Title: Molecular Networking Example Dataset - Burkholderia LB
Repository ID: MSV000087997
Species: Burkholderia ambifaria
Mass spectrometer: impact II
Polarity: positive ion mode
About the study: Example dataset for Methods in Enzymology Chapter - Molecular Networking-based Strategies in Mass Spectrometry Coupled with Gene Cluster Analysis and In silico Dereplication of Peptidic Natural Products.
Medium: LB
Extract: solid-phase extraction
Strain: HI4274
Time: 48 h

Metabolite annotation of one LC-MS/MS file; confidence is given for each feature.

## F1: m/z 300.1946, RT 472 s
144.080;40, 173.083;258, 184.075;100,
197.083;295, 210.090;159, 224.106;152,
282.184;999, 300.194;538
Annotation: C19H26NO2+; most likely C19H25NO2 as [M+H]+. No structure assigned. Likely class: Quinolines and derivatives.
Structure candidates for C19H25NO2 [M+H]+, most likely first: 2-[(E)-1-hydroxynon-2-enyl]-3-methyl-1H-quinolin-4-one, CCCCCCC=CC(O)c1[nH]c2ccccc2c(=O)c1C, p=0.06; CCCCCC(O)C=CCc1[nH]c2ccccc2c(=O)c1C (in silico), p=0.06; something else, p=0.88
Fragment ions: 300.194: precursor; 282.184: C19H24NO+; 197.083: C13H11NO+•; 184.075: C12H10NO+; 173.083: C11H11NO+•

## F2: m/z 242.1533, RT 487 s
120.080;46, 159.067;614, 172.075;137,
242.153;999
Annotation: Composition C16H20NO+; not identified further. Likely class: Quinolines and derivatives.
Fragment ions: 242.153: precursor; 172.075: C11H10NO+; 159.067: C10H9NO+•; 120.080: C8H10N+

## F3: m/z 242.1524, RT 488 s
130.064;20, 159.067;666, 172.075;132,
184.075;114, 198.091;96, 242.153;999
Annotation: [M+H]+ of C16H19NO. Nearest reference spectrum 2-(hept-2-en-1-yl)quinolin-4(1H)-one, CCCCC=CCc1cc(=O)c2ccccc2[nH]1; the fit is partial, so an isomer is as likely. Compound class: Organoheterocyclic compounds / Quinolines and derivatives.
Fragment ions: 242.153: precursor; 198.091: C13H12NO+; 184.075: C12H10NO+; 172.075: C11H10NO+; 159.067: C10H9NO+•; 130.064: C9H8N+

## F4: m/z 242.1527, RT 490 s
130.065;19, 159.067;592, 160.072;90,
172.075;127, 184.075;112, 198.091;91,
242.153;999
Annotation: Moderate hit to 2-(hept-2-en-1-yl)quinolin-4(1H)-one, CCCCC=CCc1cc(=O)c2ccccc2[nH]1; C16H19NO as [M+H]+. The formula is firmer than the structure. Compound class: Organoheterocyclic compounds > Quinolines and derivatives.
Fragment ions: 242.153: precursor; 198.091: C13H12NO+; 184.075: C12H10NO+; 172.075: C11H10NO+; 159.067: C10H9NO+•; 130.065: C9H8N+

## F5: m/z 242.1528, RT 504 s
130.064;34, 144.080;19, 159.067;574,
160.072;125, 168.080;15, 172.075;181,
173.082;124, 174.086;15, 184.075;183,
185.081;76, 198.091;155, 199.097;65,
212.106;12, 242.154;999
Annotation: C16H19NO, seen as [M+H]+. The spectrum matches 2-(hept-2-en-1-yl)quinolin-4(1H)-one, C(=CCCCC)Cc1cc(=O)c2ccccc2[nH]1 (MSI level 2). Class: Organoheterocyclic compounds / Quinolines and derivatives.
Fragment ions: 242.154: precursor; 212.106: C14H14NO+; 199.097: C13H13NO+•; 198.091: C13H12NO+; 184.075: C12H10NO+ from *C=CCc1cc(=O)c2ccccc2[nH]1; 173.082: C11H11NO+•; 172.075: C11H10NO+; 159.067: C10H9NO+•; 144.080: C10H10N+; 130.064: C9H8N+

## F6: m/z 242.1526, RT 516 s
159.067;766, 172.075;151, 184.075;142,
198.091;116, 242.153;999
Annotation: Composition C16H20NO+; not identified further. Likely class: Quinolines and derivatives.
Fragment ions: 242.153: precursor; 198.091: C13H12NO+; 184.075: C12H10NO+; 172.075: C11H10NO+; 159.067: C10H9NO+•

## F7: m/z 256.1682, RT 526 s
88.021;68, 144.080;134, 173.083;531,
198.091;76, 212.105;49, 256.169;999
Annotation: Composition C17H22NO+; not identified further. Likely class: Quinolines and derivatives.
Fragment ions: 256.169: precursor; 212.105: C14H14NO+; 198.091: C13H12NO+; 173.083: C11H11NO+•; 144.080: C10H10N+

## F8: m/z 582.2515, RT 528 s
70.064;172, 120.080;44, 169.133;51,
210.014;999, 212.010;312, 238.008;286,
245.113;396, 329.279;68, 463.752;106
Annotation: No confident match or formula.

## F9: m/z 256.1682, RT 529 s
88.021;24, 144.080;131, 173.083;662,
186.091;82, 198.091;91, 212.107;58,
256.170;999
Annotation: Composition C17H22NO+; not identified further. Likely class: Quinolines and derivatives.
Fragment ions: 256.170: precursor; 212.107: C14H14NO+; 198.091: C13H12NO+; 186.091: C12H12NO+; 173.083: C11H11NO+•; 144.080: C10H10N+

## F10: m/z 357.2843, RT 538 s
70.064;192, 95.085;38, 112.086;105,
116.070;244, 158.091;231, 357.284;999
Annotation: C18H37N4O3+; most likely C18H36N4O3 as [M+H]+. No structure assigned.
Fragment ions: 357.284: precursor; 158.091: C6H12N3O2+; 116.070: C5H10NO2+; 112.086: C5H10N3+; 95.085: C7H11+; 70.064: C4H8N+

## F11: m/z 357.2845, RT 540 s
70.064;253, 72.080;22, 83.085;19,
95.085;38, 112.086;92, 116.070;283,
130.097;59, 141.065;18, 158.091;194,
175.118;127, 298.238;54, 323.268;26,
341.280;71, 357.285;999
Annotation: [M+H]+ of C18H36N4O3. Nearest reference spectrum Arg-C12:0, C(CCCC)CCCCCCC(=O)NC(CCCN=C(N)N)C(=O)O; the fit is partial, so an isomer is as likely. Branching and double-bond position are not determined by this spectrum. Belongs to Organic acids and derivatives > Carboxylic acids and derivatives.
Fragment ions: 357.285: precursor; 298.238: C17H32NO3+; 175.118: C6H15N4O2+; 158.091: C6H12N3O2+; 141.065: C6H9N2O2+; 130.097: C5H12N3O+; 116.070: C5H10NO2+; 112.086: C5H10N3+; 95.085: C7H11+; 83.085: C6H11+; 72.080: C4H10N+; 70.064: C4H8N+

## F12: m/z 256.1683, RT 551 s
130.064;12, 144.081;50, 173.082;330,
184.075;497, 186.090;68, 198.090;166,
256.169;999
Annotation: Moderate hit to 2-(2-Heptenyl)-3-methyl-4-quinolinol, CCCCC=CCc1[nH]c2ccccc2c(=O)c1C; C17H21NO as [M+H]+. The formula is firmer than the structure. Compound class: Quinolines and derivatives.
Fragment ions: 256.169: precursor; 198.090: C13H12NO+; 186.090: C12H12NO+; 184.075: C12H10NO+; 173.082: C11H11NO+•; 144.081: C10H10N+; 130.064: C9H8N+

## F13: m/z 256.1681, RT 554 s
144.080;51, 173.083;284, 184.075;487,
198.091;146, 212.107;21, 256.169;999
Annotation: The ion is best explained as C17H22NO+.
Fragment ions: 256.169: precursor; 212.107: C14H14NO+; 198.091: C13H12NO+; 184.075: C12H10NO+; 173.083: C11H11NO+•; 144.080: C10H10N+

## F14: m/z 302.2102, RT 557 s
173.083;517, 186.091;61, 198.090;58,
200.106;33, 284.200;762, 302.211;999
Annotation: C19H28NO2+; most likely C19H27NO2 as [M+H]+. No structure assigned. Likely class: Quinolines and derivatives.
Fragment ions: 302.211: precursor; 284.200: C19H26NO+; 200.106: C13H14NO+; 186.091: C12H12NO+; 173.083: C11H11NO+•

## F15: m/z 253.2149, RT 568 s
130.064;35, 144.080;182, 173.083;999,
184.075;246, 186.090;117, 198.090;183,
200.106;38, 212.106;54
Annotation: Unassigned.

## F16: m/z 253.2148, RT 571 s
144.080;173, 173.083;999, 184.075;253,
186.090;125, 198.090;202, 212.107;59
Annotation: No confident match or formula.

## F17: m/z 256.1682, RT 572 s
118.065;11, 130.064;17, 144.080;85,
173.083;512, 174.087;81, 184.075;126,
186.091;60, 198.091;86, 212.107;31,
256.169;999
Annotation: Putatively 2-(2-Heptenyl)-3-methyl-4-quinolinol (C17H21NO, [M+H]+): c1ccc2c(=O)c(C)c(CC=CCCCC)[nH]c2c1. Compound class: Organoheterocyclic compounds / Quinolines and derivatives.
Fragment ions: 256.169: precursor; 212.107: C14H14NO+; 198.091: C13H12NO+ from *C=CCc1[nH]c2ccccc2c(=O)c1C; 186.091: C12H12NO+; 184.075: C12H10NO+; 173.083: C11H11NO+•; 144.080: C10H10N+; 130.064: C9H8N+; 118.065: C8H8N+

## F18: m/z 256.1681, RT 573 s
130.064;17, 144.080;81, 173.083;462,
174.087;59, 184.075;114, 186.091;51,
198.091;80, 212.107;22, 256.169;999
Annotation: Level 2: 2-(2-Heptenyl)-3-methyl-4-quinolinol | C17H21NO | [M+H]+ | CCCCC=CCc1[nH]c2ccccc2c(=O)c1C. (Organoheterocyclic compounds > Quinolines and derivatives).
Fragment ions: 256.169: precursor; 212.107: C14H14NO+; 198.091: C13H12NO+ from *C=CCc1[nH]c2ccccc2c(=O)c1C; 186.091: C12H12NO+; 184.075: C12H10NO+; 173.083: C11H11NO+•; 144.080: C10H10N+; 130.064: C9H8N+

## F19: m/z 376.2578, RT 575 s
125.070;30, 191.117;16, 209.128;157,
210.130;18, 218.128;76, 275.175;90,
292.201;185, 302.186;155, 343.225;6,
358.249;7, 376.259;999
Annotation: Composition C21H34N3O3+; not identified further. Likely class: Benzene and substituted derivatives.
Fragment ions: 376.259: precursor; 302.186: C17H24N3O2+; 292.201: C16H26N3O2+; 275.175: C16H23N2O2+; 218.128: C12H16N3O+; 209.128: C11H17N2O2+; 191.117: C11H15N2O+; 125.070: C6H9N2O+

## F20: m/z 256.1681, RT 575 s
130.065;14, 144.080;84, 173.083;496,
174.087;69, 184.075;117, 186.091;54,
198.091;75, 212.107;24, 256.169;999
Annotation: Neutral formula C17H21NO ([M+H]+); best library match 2-(2-Heptenyl)-3-methyl-4-quinolinol, SMILES CCCCC=CCc1[nH]c2ccccc2c(=O)c1C. Belongs to Quinolines and derivatives.
Fragment ions: 256.169: precursor; 212.107: C14H14NO+; 198.091: C13H12NO+ from *C=CCc1[nH]c2ccccc2c(=O)c1C; 186.091: C12H12NO+; 184.075: C12H10NO+; 173.083: C11H11NO+•; 144.080: C10H10N+; 130.065: C9H8N+
